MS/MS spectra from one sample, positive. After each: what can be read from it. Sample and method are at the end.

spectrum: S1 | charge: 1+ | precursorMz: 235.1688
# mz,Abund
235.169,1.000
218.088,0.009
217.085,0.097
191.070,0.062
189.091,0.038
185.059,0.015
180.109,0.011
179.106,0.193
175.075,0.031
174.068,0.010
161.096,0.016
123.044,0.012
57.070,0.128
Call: Peaks explained: 179.106 C11H15O2+, 161.096 C11H13O+, 123.044 C7H7O2+, 57.070 C4H9+. Ion C15H23O2+, likely [M+H]+ of C15H22O2; structure open. tR 387 s.
Chance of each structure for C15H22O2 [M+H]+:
  3,5-Ditert-butyl-4-hydroxybenzaldehyde, CC(C)(C)c1cc(C=O)cc(C(C)(C)C)c1O, p=38%
  3,5-Di-tert-butylsalicylaldehyde, CC(C)(C)c1cc(C=O)c(O)c(C(C)(C)C)c1, p=19%
  3,5-Di-tert-butylbenzoic acid, CC(C)(C)c1cc(C(=O)O)cc(C(C)(C)C)c1, p=4%
  something else, p=39%

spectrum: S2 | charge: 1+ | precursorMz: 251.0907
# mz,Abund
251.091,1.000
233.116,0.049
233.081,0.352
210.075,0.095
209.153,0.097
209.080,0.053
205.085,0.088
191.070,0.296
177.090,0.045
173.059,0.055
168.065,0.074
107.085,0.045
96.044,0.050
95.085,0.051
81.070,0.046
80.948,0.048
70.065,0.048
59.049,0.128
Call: Fragments: 233.081 C13H13O4+, 191.070 C11H11O3+, 59.049 C3H7O+. Formula only (level 4): C13H14O5, [M+H]+. tR 388 s.

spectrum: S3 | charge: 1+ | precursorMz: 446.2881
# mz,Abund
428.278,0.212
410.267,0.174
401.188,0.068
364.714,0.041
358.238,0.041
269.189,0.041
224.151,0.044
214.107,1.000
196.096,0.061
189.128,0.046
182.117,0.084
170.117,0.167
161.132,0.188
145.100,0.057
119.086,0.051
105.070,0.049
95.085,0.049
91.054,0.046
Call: Peaks explained: 428.278 C26H38NO4+, 410.267 C26H36NO3+, 214.107 C10H16NO4+, 182.117 C10H16NO2+, 170.117 C9H16NO2+, 161.132 C12H17+. Ion C26H40NO5+, likely [M+H]+ of C26H39NO5; structure open. tR 393 s.

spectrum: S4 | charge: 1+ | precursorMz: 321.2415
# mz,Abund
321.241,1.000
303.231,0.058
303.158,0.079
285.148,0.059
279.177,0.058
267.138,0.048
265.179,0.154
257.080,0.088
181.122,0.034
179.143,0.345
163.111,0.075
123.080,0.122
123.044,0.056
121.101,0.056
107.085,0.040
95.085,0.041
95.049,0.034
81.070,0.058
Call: Main product ions: 303.231 C20H31O2+, 265.179 C16H25O3+, 179.143 C12H19O+, 163.111 C11H15O+, 123.080 C8H11O+, 81.070 C6H9+. Composition C20H33O3+; not identified further. tR 396 s.

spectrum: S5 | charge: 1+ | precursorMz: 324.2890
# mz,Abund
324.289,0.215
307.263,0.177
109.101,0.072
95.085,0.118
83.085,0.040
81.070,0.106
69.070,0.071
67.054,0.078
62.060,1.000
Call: Main product ions: 307.263 C20H35O2+, 95.085 C7H11+, 62.060 C2H8NO+. Lipid NAE 18:2 (C20H37NO2, [M+H]+); chains and positions are not fixed. tR 398 s.

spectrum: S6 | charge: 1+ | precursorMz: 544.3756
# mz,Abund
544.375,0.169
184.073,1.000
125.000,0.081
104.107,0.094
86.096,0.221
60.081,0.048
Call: Peaks explained: 184.073 C5H15NO4P+, 125.000 C2H6O4P+, 104.107 C5H14NO+, 86.096 C5H12N+. Composition C29H55NO6P+; not identified further. tR 400 s.
Chance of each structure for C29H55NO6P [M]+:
  CC1CC=CCCC=CCCCCCCCCCCCCC(OP(=O)(O)OCC[N+](C)(C)C)CC(=O)O1, p=11%
  something else, p=89%

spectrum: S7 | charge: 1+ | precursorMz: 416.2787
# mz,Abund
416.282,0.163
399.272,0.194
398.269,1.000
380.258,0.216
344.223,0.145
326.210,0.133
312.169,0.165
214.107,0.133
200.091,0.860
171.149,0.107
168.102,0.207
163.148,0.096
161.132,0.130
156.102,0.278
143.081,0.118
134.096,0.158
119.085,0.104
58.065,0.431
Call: Fragments: 398.269 C25H36NO3+, 200.091 C9H14NO4+, 58.065 C3H8N+. Ion C25H38NO4+, likely [M+H]+ of C25H37NO4; structure open. tR 403 s.
Chance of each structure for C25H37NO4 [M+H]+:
  CC1CC(C)C2C(C=CC(C3(C)OC3C)C2C(=O)C2=C(O)C(C(C)C)N(C)C2=O)C1, p=30%
  something else, p=70%

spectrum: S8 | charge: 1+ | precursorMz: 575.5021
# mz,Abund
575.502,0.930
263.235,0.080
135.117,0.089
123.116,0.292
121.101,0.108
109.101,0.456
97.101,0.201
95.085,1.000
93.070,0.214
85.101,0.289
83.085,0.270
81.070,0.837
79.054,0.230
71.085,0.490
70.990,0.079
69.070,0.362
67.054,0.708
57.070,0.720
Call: Assigned ions: 95.085 C7H11+, 81.070 C6H9+, 67.054 C5H7+, 57.070 C4H9+. Composition C37H67O4+; not identified further. Likely class: Glycerolipids. tR 405 s.

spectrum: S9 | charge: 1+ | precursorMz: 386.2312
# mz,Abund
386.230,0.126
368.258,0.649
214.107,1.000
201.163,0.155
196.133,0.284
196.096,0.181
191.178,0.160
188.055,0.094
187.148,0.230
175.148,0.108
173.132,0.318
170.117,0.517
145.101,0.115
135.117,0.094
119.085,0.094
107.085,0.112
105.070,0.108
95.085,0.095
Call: Fragments: 214.107 C10H16NO4+, 196.133 C11H18NO2+, 173.132 C13H17+, 170.117 C9H16NO2+. Ion C23H32NO4+, likely [M+H]+ of C23H31NO4; structure open. tR 408 s.

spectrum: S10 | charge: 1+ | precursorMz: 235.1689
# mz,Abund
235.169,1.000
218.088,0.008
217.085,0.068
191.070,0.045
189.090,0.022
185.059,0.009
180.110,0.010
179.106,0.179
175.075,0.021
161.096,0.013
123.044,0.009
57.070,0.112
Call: Assigned ions: 179.106 C11H15O2+, 161.096 C11H13O+, 57.070 C4H9+. Ion C15H23O2+, likely [M+H]+ of C15H22O2; structure open. tR 409 s.
Chance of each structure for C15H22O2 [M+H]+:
  3,5-Ditert-butyl-4-hydroxybenzaldehyde, CC(C)(C)c1cc(C=O)cc(C(C)(C)C)c1O, p=38%
  3,5-Di-tert-butylsalicylaldehyde, CC(C)(C)c1cc(C=O)c(O)c(C(C)(C)C)c1, p=19%
  3,5-Di-tert-butylbenzoic acid, CC(C)(C)c1cc(C(=O)O)cc(C(C)(C)C)c1, p=4%
  something else, p=39%

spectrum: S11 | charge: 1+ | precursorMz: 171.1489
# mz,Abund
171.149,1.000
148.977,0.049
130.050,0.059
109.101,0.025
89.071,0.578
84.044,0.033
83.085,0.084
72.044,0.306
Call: Fragment formulas: 89.071 C3H9N2O+, 72.044 C3H6NO+. Ion C9H19N2O+, likely [M+H]+ of C9H18N2O; structure open. tR 412 s.
Chance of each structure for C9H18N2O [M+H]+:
  3-Cyclohexyl-1,1-dimethylurea, CN(C)C(=O)NC1CCCCC1, p=14%
  something else, p=86%

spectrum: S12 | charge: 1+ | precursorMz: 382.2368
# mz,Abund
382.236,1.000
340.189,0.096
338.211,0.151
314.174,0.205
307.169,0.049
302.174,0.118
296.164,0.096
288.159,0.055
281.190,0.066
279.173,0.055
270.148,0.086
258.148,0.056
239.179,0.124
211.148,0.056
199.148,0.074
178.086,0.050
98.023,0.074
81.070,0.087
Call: Assigned ions: 338.211 C22H28NO2+, 314.174 C19H24NO3+. Composition C24H32NO3+; not identified further. tR 413 s.

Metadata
Mass spectrometer: Q Exactive
Method: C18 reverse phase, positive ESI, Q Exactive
Run type: blank
Project: Chemical and Genetic Fungal Diversity
Keywords: LCMS, ALTERNARIA
